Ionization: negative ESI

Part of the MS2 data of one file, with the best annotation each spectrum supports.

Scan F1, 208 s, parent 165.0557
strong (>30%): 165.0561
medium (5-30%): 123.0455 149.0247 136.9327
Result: Composition C9H9O3-; not identified further.
Peaks:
- m/z 123.0455 C7H7O2- loss of C2H2O
- m/z 149.0247 C8H5O3- loss of CH4
- m/z 165.0561 C9H9O3- precursor

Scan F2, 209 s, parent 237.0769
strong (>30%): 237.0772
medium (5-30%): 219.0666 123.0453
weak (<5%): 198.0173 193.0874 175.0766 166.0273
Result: C12H13O5-; most likely C12H14O5 as [M-H]-. No structure assigned.
Peaks:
- m/z 123.0453 C7H7O2-
- m/z 166.0273 C8H6O4-•
- m/z 175.0766 C11H11O2- loss of CH2O3
- m/z 193.0874 C11H13O3- loss of CO2
- m/z 219.0666 C12H11O4- loss of H2O
- m/z 237.0772 C12H13O5- precursor

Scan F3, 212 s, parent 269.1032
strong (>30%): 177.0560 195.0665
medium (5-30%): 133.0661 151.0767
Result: Composition C13H17O6-; not identified further. Class: Benzene and substituted derivatives.
Peaks:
- m/z 133.0661 C9H9O-
- m/z 151.0767 C9H11O2-
- m/z 177.0560 C10H9O3- loss of C3H8O3
- m/z 195.0665 C10H11O4- loss of C3H6O2
